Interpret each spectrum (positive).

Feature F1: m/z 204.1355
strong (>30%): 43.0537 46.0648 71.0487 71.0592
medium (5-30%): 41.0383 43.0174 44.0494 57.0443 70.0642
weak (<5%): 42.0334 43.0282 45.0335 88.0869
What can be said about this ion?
C8H18N3O3+; most likely C8H17N3O3 as [M+H]+. No structure assigned. Likely class: Carboxylic acids and derivatives. Retention 13.3 min.
Assigned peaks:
41.0383 = C3H5+
43.0174 = C2H3O+
43.0537 = C3H7+
44.0494 = C2H6N+
46.0648 = C2H8N+
57.0443 = C2H5N2+
70.0642 = C4H8N+
71.0487 = C4H7O+

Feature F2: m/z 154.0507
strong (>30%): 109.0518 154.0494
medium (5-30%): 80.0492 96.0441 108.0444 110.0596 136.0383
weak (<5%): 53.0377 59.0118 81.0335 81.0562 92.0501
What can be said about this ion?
Composition C7H8NO3+; not identified further. Retention 13.3 min.
Structure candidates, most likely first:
7% 2-(3-hydroxypyridin-1-ium-1-yl)acetic acid, O=C(O)C[n+]1cccc(O)c1 as [M]+
3% 2-(4-oxo-1-pyridinyl)acetic acid, O=C(O)Cn1ccc(=O)cc1 as [M+H]+
90% none of these
Assigned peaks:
53.0377 = C4H5+
59.0118 = C2H3O2+ loss of C5H5NO
80.0492 = C5H6N+ loss of C2H2O3
81.0335 = C5H5O+ loss of C2H3NO2
92.0501 = C6H6N+ loss of CH2O3
96.0441 = C5H6NO+ loss of C2H2O2
108.0444 = C6H6NO+ loss of CH2O2
109.0518 = C6H7NO+•
110.0596 = C6H8NO+ loss of CO2
136.0383 = C7H6NO2+ loss of H2O
154.0494 = C7H8NO3+ precursor

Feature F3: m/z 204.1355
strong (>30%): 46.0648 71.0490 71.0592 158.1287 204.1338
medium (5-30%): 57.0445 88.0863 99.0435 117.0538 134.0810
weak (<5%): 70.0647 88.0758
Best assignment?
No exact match. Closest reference: N,N-dimethylarginine, CN(C)C(=N)NCCCC(N)C(=O)O ([M+H]+ 203.1503), shifted by +0.9840 (+O -HN). So [M+H]+ of C8H17N3O3. Treat the relationship as a lead only. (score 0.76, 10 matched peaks). Retention 13.3 min.
Assigned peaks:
46.0648 = C2H8N+
70.0647 = C4H8N+
71.0490 = C4H7O+
88.0863 = C3H10N3+
117.0538 = C5H9O3+ loss of C3H9N3
134.0810 = C5H12NO3+ loss of C3H6N2
158.1287 = C7H16N3O+ loss of CH2O2
204.1338 = C8H18N3O3+ precursor

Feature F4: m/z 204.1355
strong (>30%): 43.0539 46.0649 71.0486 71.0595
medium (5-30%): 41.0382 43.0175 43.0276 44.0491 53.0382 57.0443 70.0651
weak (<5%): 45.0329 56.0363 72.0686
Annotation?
C8H18N3O3+; most likely C8H17N3O3 as [M+H]+. No structure assigned. Likely class: Carboxylic acids and derivatives. Retention 13.2 min.
Assigned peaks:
41.0382 = C3H5+
43.0175 = C2H3O+
43.0539 = C3H7+
44.0491 = C2H6N+
46.0649 = C2H8N+
53.0382 = C4H5+
57.0443 = C2H5N2+
70.0651 = C4H8N+
71.0486 = C4H7O+
71.0595 = C3H7N2+

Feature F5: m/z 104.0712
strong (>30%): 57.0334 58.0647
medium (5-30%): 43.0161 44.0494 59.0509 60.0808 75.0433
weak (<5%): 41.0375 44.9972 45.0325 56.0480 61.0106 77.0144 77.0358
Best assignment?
Formula C4H9NO2, ion [M+H]+. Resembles 3-aminoisobutanoic acid (CC(CN)C(=O)O) but not peak for peak; possibly an isomer. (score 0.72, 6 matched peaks). Retention 13.3 min.
Assigned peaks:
45.0325 = C2H5O+ loss of C2H5NO
57.0334 = C3H5O+ loss of CH5NO
58.0647 = C3H8N+ loss of CH2O2

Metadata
Sample origin: Mus musculus
Acquired on: Agilent 6545 series quadrupole
Preparation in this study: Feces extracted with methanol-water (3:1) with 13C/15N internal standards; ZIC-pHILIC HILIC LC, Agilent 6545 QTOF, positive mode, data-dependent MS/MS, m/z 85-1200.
Sample: material: feces; time: day 5; mouse group: A; strain: C57BL/6
Data set: Microbe-metabolite associations linked to the rebounding murine gut microbiome post-colonization with vancomycin resistant Enterococcus faecium
